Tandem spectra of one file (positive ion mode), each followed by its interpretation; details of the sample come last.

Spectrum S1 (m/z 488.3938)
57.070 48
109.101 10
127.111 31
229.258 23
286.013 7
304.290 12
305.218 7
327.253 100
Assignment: Best ion formula, uncertain: C27H54NO6+. RT 21.0 min. Energy setting: 40.
Peak assignments: m/z 57.070 C4H9+; m/z 109.101 C8H13+; m/z 127.111 C8H15O+; m/z 327.253 C19H35O4+

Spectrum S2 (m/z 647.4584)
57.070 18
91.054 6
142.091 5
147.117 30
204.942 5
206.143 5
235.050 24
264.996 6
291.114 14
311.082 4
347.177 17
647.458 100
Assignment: The ion is C42H64O3P+. Confidence 0.97. RT 20.9 min. Energy setting: 40.
Peak assignments: m/z 57.070 C4H9+; m/z 91.054 C7H7+; m/z 147.117 C11H15+; m/z 291.114 C16H20O3P+; m/z 311.082 C18H16O3P+; m/z 347.177 C20H28O3P+; m/z 647.458 C42H64O3P+ (precursor)

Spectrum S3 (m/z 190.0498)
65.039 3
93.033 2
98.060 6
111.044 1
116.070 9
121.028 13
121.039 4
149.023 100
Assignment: The ion is C10H8NO3+. Confidence 0.99. RT 21.0 min. Energy setting: 40.
Peak assignments: m/z 121.028 C7H5O2+ loss of C3H3NO; m/z 149.023 C8H5O3+ loss of C2H3N

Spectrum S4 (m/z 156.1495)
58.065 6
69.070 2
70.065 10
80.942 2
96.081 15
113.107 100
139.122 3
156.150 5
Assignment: C8H18N3+; most likely C8H17N3 as [M+H]+. No structure assigned. Confidence 0.89. RT 21.0 min. Energy setting: 40.
Peak assignments: m/z 58.065 C3H8N+ loss of C5H10N2; m/z 70.065 C4H8N+ loss of C4H10N2; m/z 96.081 C6H10N+ loss of C2H8N2; m/z 113.107 C6H13N2+ loss of C2H5N; m/z 156.150 C8H18N3+ (precursor)
Possible structures for C8H17N3 [M+H]+ (probability): 1-[2-(aziridin-1-yl)ethyl]piperazine, C1CN(CCN2CC2)CCN1 (0.10); not listed (0.90)

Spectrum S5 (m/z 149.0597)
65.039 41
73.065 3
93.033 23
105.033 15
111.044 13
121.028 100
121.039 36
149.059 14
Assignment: The ion is C9H9O2+. Confidence 1.00. RT 21.0 min. Energy setting: 40.
Peak assignments: m/z 65.039 C5H5+ loss of C4H4O2; m/z 93.033 C6H5O+ loss of C3H4O; m/z 105.033 C7H5O+ loss of C2H4O; m/z 111.044 C6H7O2+ loss of C3H2; m/z 121.028 C7H5O2+ loss of C2H4; m/z 149.059 C9H9O2+ (precursor)
Possible structures for C9H10O3 [M+H-H2O]+ (probability): Ethyl salicylate, CCOC(=O)c1ccccc1O (0.20); 2-Ethoxybenzoic acid, CCOc1ccccc1C(=O)O (0.03); not listed (0.77)

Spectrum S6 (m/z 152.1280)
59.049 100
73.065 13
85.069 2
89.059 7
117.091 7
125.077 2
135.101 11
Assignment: C6H18NO3+; most likely C6H14O3 as [M+NH4]+. No structure assigned. Class: Organooxygen compounds. Confidence 0.98. RT 21.0 min. Energy setting: 40.
Peak assignments: m/z 59.049 C3H7O+ loss of C3H11NO2; m/z 73.065 C4H9O+ loss of C2H9NO2; m/z 89.059 C4H9O2+ loss of C2H9NO; m/z 117.091 C6H13O2+ loss of H2O + NH3; m/z 135.101 C6H15O3+ loss of NH3

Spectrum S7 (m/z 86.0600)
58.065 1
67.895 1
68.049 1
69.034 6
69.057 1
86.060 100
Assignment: The ion is C4H8NO+. Possibly formed in the source. Confidence 1.00. RT 21.0 min. Energy setting: 40.
Peak assignments: m/z 58.065 C3H8N+ loss of CO; m/z 68.049 C4H6N+ loss of H2O; m/z 69.034 C4H5O+ loss of NH3; m/z 86.060 C4H8NO+ (precursor)

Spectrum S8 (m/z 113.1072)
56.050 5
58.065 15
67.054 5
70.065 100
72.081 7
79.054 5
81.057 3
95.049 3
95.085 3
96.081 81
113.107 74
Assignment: The ion is C6H13N2+. Confidence 1.00. RT 21.0 min. Energy setting: 40.
Peak assignments: m/z 56.050 C3H6N+ loss of C3H7N; m/z 58.065 C3H8N+ loss of C3H5N; m/z 67.054 C5H7+ loss of CH6N2; m/z 70.065 C4H8N+ loss of C2H5N; m/z 72.081 C4H10N+ loss of C2H3N; m/z 96.081 C6H10N+ loss of NH3; m/z 113.107 C6H13N2+ (precursor)

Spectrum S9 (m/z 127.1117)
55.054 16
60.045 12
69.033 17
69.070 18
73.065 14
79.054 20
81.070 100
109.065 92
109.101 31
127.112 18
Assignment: The ion is C8H15O+. Possibly formed in the source. Confidence 1.00. RT 21.0 min. Energy setting: 40.
Peak assignments: m/z 55.054 C4H7+ loss of C4H8O; m/z 69.033 C4H5O+ loss of C4H10; m/z 69.070 C5H9+ loss of C3H6O; m/z 73.065 C4H9O+ loss of C4H6; m/z 79.054 C6H7+ loss of C2H8O; m/z 81.070 C6H9+ loss of C2H6O; m/z 109.101 C8H13+ loss of H2O; m/z 127.112 C8H15O+ (precursor)

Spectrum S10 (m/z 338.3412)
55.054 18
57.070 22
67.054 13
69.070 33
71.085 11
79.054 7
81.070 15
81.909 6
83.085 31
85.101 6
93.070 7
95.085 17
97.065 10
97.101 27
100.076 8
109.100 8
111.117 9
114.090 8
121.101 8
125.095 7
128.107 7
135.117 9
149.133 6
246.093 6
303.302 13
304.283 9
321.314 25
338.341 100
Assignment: Tentative: FA 22:1 amide (C22H43NO, [M+H]+). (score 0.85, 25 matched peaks). RT 21.0 min. Energy setting: 40.
Peak assignments: m/z 55.054 C4H7+; m/z 57.070 C4H9+; m/z 67.054 C5H7+; m/z 69.070 C5H9+; m/z 71.085 C5H11+; m/z 79.054 C6H7+; m/z 81.070 C6H9+; m/z 83.085 C6H11+; m/z 85.101 C6H13+; m/z 93.070 C7H9+; m/z 95.085 C7H11+; m/z 97.065 C6H9O+; m/z 97.101 C7H13+; m/z 100.076 C5H10NO+; m/z 109.100 C8H13+; m/z 111.117 C8H15+; m/z 114.090 C6H12NO+; m/z 121.101 C9H13+; m/z 125.095 C8H13O+; m/z 128.107 C7H14NO+; m/z 135.117 C10H15+; m/z 149.133 C11H17+; m/z 321.314 C22H41O+ loss of NH3; m/z 338.341 C22H44NO+ (precursor)

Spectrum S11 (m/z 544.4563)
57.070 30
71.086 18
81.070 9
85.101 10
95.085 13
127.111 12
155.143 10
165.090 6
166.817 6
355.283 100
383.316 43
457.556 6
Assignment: C31H62NO6+; most likely C31H58O6 as [M+NH4]+. No structure assigned. Class: Glycerolipids. Confidence 0.98. RT 20.9 min. Energy setting: 40.
Peak assignments: m/z 57.070 C4H9+; m/z 71.086 C5H11+; m/z 81.070 C6H9+; m/z 85.101 C6H13+; m/z 95.085 C7H11+; m/z 127.111 C8H15O+; m/z 155.143 C10H19O+; m/z 165.090 C10H13O2+; m/z 355.283 C21H39O4+; m/z 383.316 C23H43O4+

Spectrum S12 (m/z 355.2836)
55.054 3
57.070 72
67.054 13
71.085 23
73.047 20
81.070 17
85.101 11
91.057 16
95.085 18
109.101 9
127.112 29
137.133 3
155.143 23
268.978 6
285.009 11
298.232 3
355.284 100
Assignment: The ion is C21H39O4+. Possibly formed in the source. Confidence 0.98. RT 21.0 min. Energy setting: 40.
Peak assignments: m/z 55.054 C4H7+; m/z 57.070 C4H9+; m/z 67.054 C5H7+; m/z 71.085 C5H11+; m/z 81.070 C6H9+; m/z 85.101 C6H13+; m/z 95.085 C7H11+; m/z 109.101 C8H13+; m/z 127.112 C8H15O+; m/z 137.133 C10H17+; m/z 155.143 C10H19O+; m/z 355.284 C21H39O4+ (precursor)

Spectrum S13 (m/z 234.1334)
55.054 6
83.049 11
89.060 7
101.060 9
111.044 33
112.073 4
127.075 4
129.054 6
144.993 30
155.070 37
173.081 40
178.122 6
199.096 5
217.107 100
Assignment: The ion is C10H20NO5+. Confidence 1.00. RT 21.0 min. Energy setting: 40.
Peak assignments: m/z 55.054 C4H7+; m/z 83.049 C5H7O+; m/z 89.060 C4H9O2+; m/z 101.060 C5H9O2+; m/z 111.044 C6H7O2+; m/z 129.054 C6H9O3+; m/z 155.070 C8H11O3+ loss of C2H9NO2; m/z 173.081 C8H13O4+ loss of C2H7NO; m/z 199.096 C10H15O4+ loss of H2O + NH3; m/z 217.107 C10H17O5+ loss of NH3

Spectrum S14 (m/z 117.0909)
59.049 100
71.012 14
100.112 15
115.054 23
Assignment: The ion is C6H13O2+. Confidence 1.00. RT 21.0 min. Energy setting: 40.
Peak assignments: m/z 59.049 C3H7O+ loss of C3H6O

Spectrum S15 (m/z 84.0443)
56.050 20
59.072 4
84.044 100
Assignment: The ion is C4H6NO+. Possibly formed in the source. Confidence 0.94. RT 21.0 min. Energy setting: 40.
Peak assignments: m/z 56.050 C3H6N+ loss of CO; m/z 84.044 C4H6NO+ (precursor)

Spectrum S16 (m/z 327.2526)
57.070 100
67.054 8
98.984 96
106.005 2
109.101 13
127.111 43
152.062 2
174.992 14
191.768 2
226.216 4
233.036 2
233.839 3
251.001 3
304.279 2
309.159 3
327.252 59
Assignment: The ion is C19H35O4+. Possibly formed in the source. Confidence 0.98. RT 21.0 min. Energy setting: 40.
Peak assignments: m/z 57.070 C4H9+; m/z 67.054 C5H7+; m/z 109.101 C8H13+; m/z 127.111 C8H15O+; m/z 327.252 C19H35O4+ (precursor)

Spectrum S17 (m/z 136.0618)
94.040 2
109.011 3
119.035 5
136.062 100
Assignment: The ion is C5H6N5+. Confidence 1.00. RT 21.0 min. Energy setting: 40.
Peak assignments: m/z 94.040 C4H4N3+ loss of CH2N2; m/z 119.035 C5H3N4+ loss of NH3; m/z 136.062 C5H6N5+ (precursor)

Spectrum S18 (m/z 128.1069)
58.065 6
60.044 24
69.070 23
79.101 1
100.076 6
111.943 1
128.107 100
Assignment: The ion is C7H14NO+. Confidence 1.00. RT 21.0 min. Energy setting: 40.
Peak assignments: m/z 58.065 C3H8N+ loss of C4H6O; m/z 60.044 C2H6NO+ loss of C5H8; m/z 69.070 C5H9+ loss of C2H5NO; m/z 100.076 C5H10NO+ loss of C2H4; m/z 128.107 C7H14NO+ (precursor)

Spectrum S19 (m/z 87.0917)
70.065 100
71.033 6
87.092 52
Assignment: The ion is C4H11N2+. Possibly formed in the source. Confidence 0.95. RT 21.0 min. Energy setting: 40.
Peak assignments: m/z 70.065 C4H8N+ loss of NH3; m/z 87.092 C4H11N2+ (precursor)

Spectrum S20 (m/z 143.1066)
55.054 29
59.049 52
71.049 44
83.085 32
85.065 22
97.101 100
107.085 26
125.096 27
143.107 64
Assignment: C8H15O2+; most likely C8H14O2 as [M+H]+. No structure assigned. Confidence 0.73. RT 21.0 min. Energy setting: 40.
Peak assignments: m/z 55.054 C4H7+ loss of C4H8O2; m/z 59.049 C3H7O+ loss of C5H8O; m/z 71.049 C4H7O+ loss of C4H8O; m/z 83.085 C6H11+ loss of C2H4O2; m/z 85.065 C5H9O+ loss of C3H6O; m/z 97.101 C7H13+ loss of CH2O2; m/z 107.085 C8H11+ loss of 2 H2O; m/z 125.096 C8H13O+ loss of H2O; m/z 143.107 C8H15O2+ (precursor)

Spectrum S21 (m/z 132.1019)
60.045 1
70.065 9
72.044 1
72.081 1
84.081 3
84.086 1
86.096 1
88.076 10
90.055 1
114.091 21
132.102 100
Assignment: [M+H]+ of C6H13NO2. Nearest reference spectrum 4-(2-Hydroxyethyl)morpholine, OCCN1CCOCC1; the fit is partial, so an isomer is as likely. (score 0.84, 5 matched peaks). RT 20.9 min. Energy setting: 40.
Peak assignments: m/z 70.065 C4H8N+ loss of C2H6O2; m/z 84.081 C5H10N+ loss of CH4O2; m/z 86.096 C5H12N+ loss of CH2O2; m/z 88.076 C4H10NO+ loss of C2H4O; m/z 114.091 C6H12NO+ loss of H2O; m/z 132.102 C6H14NO2+ (precursor)

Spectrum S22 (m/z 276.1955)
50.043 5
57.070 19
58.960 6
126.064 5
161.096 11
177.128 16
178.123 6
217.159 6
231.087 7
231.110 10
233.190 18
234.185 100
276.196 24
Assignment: The ion is C17H26NO2+. Confidence 0.93. RT 21.0 min. Energy setting: 40.
Peak assignments: m/z 57.070 C4H9+; m/z 161.096 C11H13O+; m/z 177.128 C12H17O+ loss of C5H9NO; m/z 178.123 C11H16NO+ loss of C6H10O; m/z 217.159 C15H21O+ loss of C2H5NO; m/z 233.190 C16H25O+ loss of HNCO; m/z 234.185 C15H24NO+ loss of C2H2O; m/z 276.196 C17H26NO2+ (precursor)

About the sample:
Mass spectrometer: Thermo Q Exactive HF-X Orbitrap
Method: data-dependent MS/MS, positive mode
Run type: pooled QC
Run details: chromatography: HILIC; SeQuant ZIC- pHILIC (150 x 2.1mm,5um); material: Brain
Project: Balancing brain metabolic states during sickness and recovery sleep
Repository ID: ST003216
